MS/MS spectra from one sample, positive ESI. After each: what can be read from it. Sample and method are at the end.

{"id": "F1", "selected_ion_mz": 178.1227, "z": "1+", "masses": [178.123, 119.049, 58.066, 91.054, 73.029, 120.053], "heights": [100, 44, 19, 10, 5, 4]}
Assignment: The ion is C11H16NO+. Likely class: Benzene and substituted derivatives. Estimated probability 1.00. Retention 248 s.
Peak formulas, by exact mass: 58.066 = C3H8N+; 91.054 = C7H7+; 119.049 = C8H7O+; 178.123 = precursor
Candidates for C11H16NO [M]+, with the chance of each: (3-formylphenyl)methyl-trimethylazanium, C[N+](C)(C)Cc1cccc(C=O)c1: 0.34; (2-formylphenyl)methyl-trimethylazanium, C[N+](C)(C)Cc1ccccc1C=O: 0.27; trimethyl(phenacyl)azanium, C[N+](C)(C)CC(=O)c1ccccc1: 0.16; (4-formylphenyl)methyl-trimethylazanium, C[N+](C)(C)Cc1ccc(C=O)cc1: 0.04; other: 0.19

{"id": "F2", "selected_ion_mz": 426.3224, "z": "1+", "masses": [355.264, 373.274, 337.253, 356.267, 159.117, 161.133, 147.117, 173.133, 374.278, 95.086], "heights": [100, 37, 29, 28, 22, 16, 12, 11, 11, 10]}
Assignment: C24H40O5, [M+NH4]+: cholic acid or an isomer (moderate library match). CC(CCC(=O)O)C1CCC2C3C(O)CC4CC(O)CCC4(C)C3CC(O)C12C. Retention 235 s.
Peak formulas, by exact mass: 95.086 = C7H11+; 147.117 = C11H15+; 159.117 = C12H15+; 161.133 = C12H17+; 173.133 = C13H17+; 337.253 = C24H33O+; 355.264 = C24H35O2+; 373.274 = C24H37O3+

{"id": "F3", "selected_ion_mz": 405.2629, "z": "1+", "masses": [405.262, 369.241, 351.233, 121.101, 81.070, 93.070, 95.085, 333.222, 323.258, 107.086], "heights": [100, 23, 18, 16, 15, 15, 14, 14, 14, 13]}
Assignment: The ion is C24H37O5+. Estimated probability 0.97. Retention 249 s.
Peak formulas, by exact mass: 81.070 = C6H9+; 93.070 = C7H9+; 95.085 = C7H11+; 107.086 = C8H11+; 121.101 = C9H13+; 323.258 = C20H35O3+; 333.222 = C24H29O+; 351.233 = C24H31O2+; 369.241 = C24H33O3+; 405.262 = precursor

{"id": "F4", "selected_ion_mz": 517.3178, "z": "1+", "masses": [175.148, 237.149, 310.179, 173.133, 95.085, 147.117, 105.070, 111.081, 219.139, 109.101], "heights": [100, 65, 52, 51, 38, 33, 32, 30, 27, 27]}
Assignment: Best ion formula, uncertain: C30H45O7+. Estimated probability 0.65. Retention 243 s.
Peak formulas, by exact mass: 95.085 = C7H11+; 105.070 = C8H9+; 109.101 = C8H13+; 111.081 = C7H11O+; 147.117 = C11H15+; 173.133 = C13H17+; 175.148 = C13H19+; 219.139 = C14H19O2+; 237.149 = C14H21O3+; 310.179 = C17H26O5+•

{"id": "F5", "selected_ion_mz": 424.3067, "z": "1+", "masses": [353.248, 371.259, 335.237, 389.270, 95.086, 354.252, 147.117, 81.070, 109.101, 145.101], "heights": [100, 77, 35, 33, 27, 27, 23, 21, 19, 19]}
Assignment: The ion is C24H42NO5+. Likely class: Steroids and steroid derivatives. Estimated probability 1.00. Retention 252 s.
Peak formulas, by exact mass: 81.070 = C6H9+; 95.086 = C7H11+; 109.101 = C8H13+; 145.101 = C11H13+; 147.117 = C11H15+; 335.237 = C24H31O+; 353.248 = C24H33O2+; 371.259 = C24H35O3+; 389.270 = C24H37O4+

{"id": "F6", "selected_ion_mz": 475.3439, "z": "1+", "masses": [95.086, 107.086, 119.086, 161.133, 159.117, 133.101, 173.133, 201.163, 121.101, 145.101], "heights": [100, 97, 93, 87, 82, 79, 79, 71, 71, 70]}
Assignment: The ion is C29H47O5+. Estimated probability 0.99. Retention 246 s.
Peak formulas, by exact mass: 95.086 = C7H11+; 107.086 = C8H11+; 119.086 = C9H11+; 121.101 = C9H13+; 133.101 = C10H13+; 145.101 = C11H13+; 159.117 = C12H15+; 161.133 = C12H17+; 173.133 = C13H17+; 201.163 = C15H21+

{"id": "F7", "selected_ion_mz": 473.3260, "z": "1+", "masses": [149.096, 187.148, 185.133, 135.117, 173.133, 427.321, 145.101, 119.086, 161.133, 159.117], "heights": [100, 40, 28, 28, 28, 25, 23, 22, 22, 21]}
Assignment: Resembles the [M+H]+ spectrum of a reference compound (C=C(C)C1CCC2(C(=O)O)CCC3(C)C(CCC4C5(C)CCC(=O)C(C)(C)C5C(O)CC43C)C12, m/z 471.3469); the precursor differs by +O -CH2. That gives C29H44O5 ([M+H]+). The link is tentative. Retention 257 s.
Peak formulas, by exact mass: 119.086 = C9H11+; 135.117 = C10H15+; 145.101 = C11H13+; 149.096 = C10H13O+; 159.117 = C12H15+; 161.133 = C12H17+; 173.133 = C13H17+; 185.133 = C14H17+; 187.148 = C14H19+

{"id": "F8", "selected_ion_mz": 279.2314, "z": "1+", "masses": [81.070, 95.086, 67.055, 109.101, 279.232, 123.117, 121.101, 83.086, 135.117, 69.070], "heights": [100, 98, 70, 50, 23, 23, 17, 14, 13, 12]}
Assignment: The ion is C18H31O2+. Estimated probability 1.00. Retention 252 s.
Peak formulas, by exact mass: 67.055 = C5H7+; 69.070 = C5H9+; 81.070 = C6H9+; 83.086 = C6H11+; 95.086 = C7H11+; 109.101 = C8H13+; 121.101 = C9H13+; 123.117 = C9H15+; 135.117 = C10H15+; 279.232 = precursor

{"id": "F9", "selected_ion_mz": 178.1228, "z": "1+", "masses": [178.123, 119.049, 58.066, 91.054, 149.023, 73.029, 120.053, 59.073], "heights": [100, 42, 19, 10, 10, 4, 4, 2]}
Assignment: The ion is C11H16NO+. Estimated probability 1.00. Retention 261 s.
Peak formulas, by exact mass: 58.066 = C3H8N+; 91.054 = C7H7+; 119.049 = C8H7O+; 178.123 = precursor
Candidates for C11H16NO [M]+, with the chance of each: (3-formylphenyl)methyl-trimethylazanium, C[N+](C)(C)Cc1cccc(C=O)c1: 0.34; (2-formylphenyl)methyl-trimethylazanium, C[N+](C)(C)Cc1ccccc1C=O: 0.27; trimethyl(phenacyl)azanium, C[N+](C)(C)CC(=O)c1ccccc1: 0.16; (4-formylphenyl)methyl-trimethylazanium, C[N+](C)(C)Cc1ccc(C=O)cc1: 0.04; other: 0.19

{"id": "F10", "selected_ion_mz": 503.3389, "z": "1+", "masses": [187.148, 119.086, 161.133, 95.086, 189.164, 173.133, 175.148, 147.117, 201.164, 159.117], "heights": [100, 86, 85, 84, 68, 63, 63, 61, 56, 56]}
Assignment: C30H47O6+; most likely C30H46O6 as [M+H]+. No structure assigned. Estimated probability 0.94. Retention 258 s.
Peak formulas, by exact mass: 95.086 = C7H11+; 119.086 = C9H11+; 147.117 = C11H15+; 159.117 = C12H15+; 161.133 = C12H17+; 173.133 = C13H17+; 175.148 = C13H19+; 187.148 = C14H19+; 189.164 = C14H21+; 201.164 = C15H21+

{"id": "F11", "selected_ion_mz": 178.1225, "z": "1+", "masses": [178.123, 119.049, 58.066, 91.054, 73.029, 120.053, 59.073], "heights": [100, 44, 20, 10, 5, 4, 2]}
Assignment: The ion is C11H16NO+. Estimated probability 1.00. Retention 237 s.
Peak formulas, by exact mass: 58.066 = C3H8N+; 91.054 = C7H7+; 119.049 = C8H7O+; 178.123 = precursor
Candidates for C11H16NO [M]+, with the chance of each: (3-formylphenyl)methyl-trimethylazanium, C[N+](C)(C)Cc1cccc(C=O)c1: 0.34; (2-formylphenyl)methyl-trimethylazanium, C[N+](C)(C)Cc1ccccc1C=O: 0.27; trimethyl(phenacyl)azanium, C[N+](C)(C)CC(=O)c1ccccc1: 0.16; (4-formylphenyl)methyl-trimethylazanium, C[N+](C)(C)Cc1ccc(C=O)cc1: 0.04; other: 0.19

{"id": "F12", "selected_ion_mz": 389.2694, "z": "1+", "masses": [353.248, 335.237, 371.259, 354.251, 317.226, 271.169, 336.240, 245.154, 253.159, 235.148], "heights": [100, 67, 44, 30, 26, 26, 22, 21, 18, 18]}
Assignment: The ion is C24H37O4+. Estimated probability 1.00. Retention 240 s.
Peak formulas, by exact mass: 245.154 = C16H21O2+; 271.169 = C18H23O2+; 317.226 = C24H29+; 335.237 = C24H31O+; 353.248 = C24H33O2+; 371.259 = C24H35O3+

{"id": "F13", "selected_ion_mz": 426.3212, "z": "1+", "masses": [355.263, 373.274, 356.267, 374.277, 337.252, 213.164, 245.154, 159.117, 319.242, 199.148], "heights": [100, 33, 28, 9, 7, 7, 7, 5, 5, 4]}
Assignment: [M+NH4]+, C24H40O5, CC(CCC(=O)O)C1CCC2C3C(O)CC4CC(O)CCC4(C)C3CC(O)C12C, cholic acid [level 2]. Retention 259 s.
Peak formulas, by exact mass: 159.117 = C12H15+; 199.148 = C15H19+; 213.164 = C16H21+; 337.252 = C24H33O+; 355.263 = C24H35O2+; 373.274 = C24H37O3+

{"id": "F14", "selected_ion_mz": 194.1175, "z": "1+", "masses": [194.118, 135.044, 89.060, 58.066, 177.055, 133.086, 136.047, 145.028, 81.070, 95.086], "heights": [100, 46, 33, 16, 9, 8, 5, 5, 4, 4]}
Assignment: The ion is C11H16NO2+. Estimated probability 1.00. Retention 250 s.
Peak formulas, by exact mass: 58.066 = C3H8N+; 81.070 = C6H9+; 95.086 = C7H11+; 135.044 = C8H7O2+; 194.118 = precursor
Candidates for C11H16NO2 [M]+, with the chance of each: (4-carboxyphenyl)methyl-trimethylazanium, C[N+](C)(C)Cc1ccc(C(=O)O)cc1: 0.15; other: 0.85

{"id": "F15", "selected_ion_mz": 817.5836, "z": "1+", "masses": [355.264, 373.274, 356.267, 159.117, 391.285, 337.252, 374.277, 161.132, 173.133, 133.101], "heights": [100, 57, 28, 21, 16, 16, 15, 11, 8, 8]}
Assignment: The ion is C48H81O10+. Likely class: Steroids and steroid derivatives. Estimated probability 1.00. Retention 245 s.
Peak formulas, by exact mass: 133.101 = C10H13+; 159.117 = C12H15+; 161.132 = C12H17+; 173.133 = C13H17+; 337.252 = C24H33O+; 355.264 = C24H35O2+; 373.274 = C24H37O3+; 391.285 = C24H39O4+
Candidates for C24H40O5 [2M+H]+, with the chance of each: Muricholic acid, CC(CCC(=O)O)C1CCC2C3C(O)C(O)C4CC(O)CCC4(C)C3CCC12C: 0.30; other: 0.70

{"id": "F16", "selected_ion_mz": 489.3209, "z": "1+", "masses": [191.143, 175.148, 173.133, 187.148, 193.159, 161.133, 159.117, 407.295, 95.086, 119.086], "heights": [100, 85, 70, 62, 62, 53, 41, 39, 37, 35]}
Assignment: C29H45O6+; most likely C29H44O6 as [M+H]+. No structure assigned. Estimated probability 0.92. Retention 243 s.
Peak formulas, by exact mass: 95.086 = C7H11+; 119.086 = C9H11+; 159.117 = C12H15+; 161.133 = C12H17+; 173.133 = C13H17+; 175.148 = C13H19+; 187.148 = C14H19+; 191.143 = C13H19O+; 193.159 = C13H21O+; 407.295 = C28H39O2+
Candidates for C29H44O6 [M+H]+, with the chance of each: CC1(C)CCC2(C(=O)O)CCC3=C(CCC4C3(C)CCC3C4(C)CC(O)C(O)C3(C)C(=O)O)C2C1: 0.16; other: 0.84

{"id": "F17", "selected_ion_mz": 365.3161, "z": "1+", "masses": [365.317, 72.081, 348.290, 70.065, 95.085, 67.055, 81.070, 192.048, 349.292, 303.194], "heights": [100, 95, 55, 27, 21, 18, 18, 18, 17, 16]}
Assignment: The ion is C22H41N2O2+. Estimated probability 0.99. Retention 241 s.
Peak formulas, by exact mass: 67.055 = C5H7+; 70.065 = C4H8N+; 72.081 = C4H10N+; 81.070 = C6H9+; 95.085 = C7H11+; 348.290 = C22H38NO2+; 365.317 = precursor

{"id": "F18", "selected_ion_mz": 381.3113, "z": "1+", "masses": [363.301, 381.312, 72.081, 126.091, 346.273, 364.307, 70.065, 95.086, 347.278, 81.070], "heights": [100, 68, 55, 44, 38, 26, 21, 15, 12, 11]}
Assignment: The ion is C22H41N2O3+. Estimated probability 0.99. Retention 263 s.
Peak formulas, by exact mass: 70.065 = C4H8N+; 72.081 = C4H10N+; 81.070 = C6H9+; 95.086 = C7H11+; 126.091 = C7H12NO+; 346.273 = C22H36NO2+; 363.301 = C22H39N2O2+; 381.312 = precursor

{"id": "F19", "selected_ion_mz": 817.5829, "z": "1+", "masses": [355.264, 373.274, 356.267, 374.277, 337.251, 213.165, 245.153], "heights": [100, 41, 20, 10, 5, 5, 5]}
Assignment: The ion is C48H81O10+. Estimated probability 1.00. Retention 260 s.
Peak formulas, by exact mass: 213.165 = C16H21+; 245.153 = C16H21O2+; 337.251 = C24H33O+; 355.264 = C24H35O2+; 373.274 = C24H37O3+
Candidates for C24H40O5 [2M+H]+, with the chance of each: cholic acid, CC(CCC(=O)O)C1CCC2C3C(O)CC4CC(O)CCC4(C)C3CC(O)C12C: 0.30; other: 0.70

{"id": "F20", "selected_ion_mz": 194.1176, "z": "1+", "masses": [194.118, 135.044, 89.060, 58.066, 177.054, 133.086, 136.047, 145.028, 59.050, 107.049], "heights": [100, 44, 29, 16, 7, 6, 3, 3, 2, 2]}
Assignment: The ion is C11H16NO2+. Estimated probability 1.00. Retention 269 s.
Peak formulas, by exact mass: 58.066 = C3H8N+; 59.050 = C3H7O+; 107.049 = C7H7O+; 135.044 = C8H7O2+; 194.118 = precursor
Candidates for C11H16NO2 [M]+, with the chance of each: (4-carboxyphenyl)methyl-trimethylazanium, C[N+](C)(C)Cc1ccc(C(=O)O)cc1: 0.15; other: 0.85

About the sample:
Source: Mus musculus
Acquired on: Q Exactive
Preparation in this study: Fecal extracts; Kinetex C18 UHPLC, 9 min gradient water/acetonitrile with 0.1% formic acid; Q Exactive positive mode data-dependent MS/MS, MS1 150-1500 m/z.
Strain: C57BL/6N
Material: feces
Method: C18 UHPLC, Q Exactive, positive mode
Data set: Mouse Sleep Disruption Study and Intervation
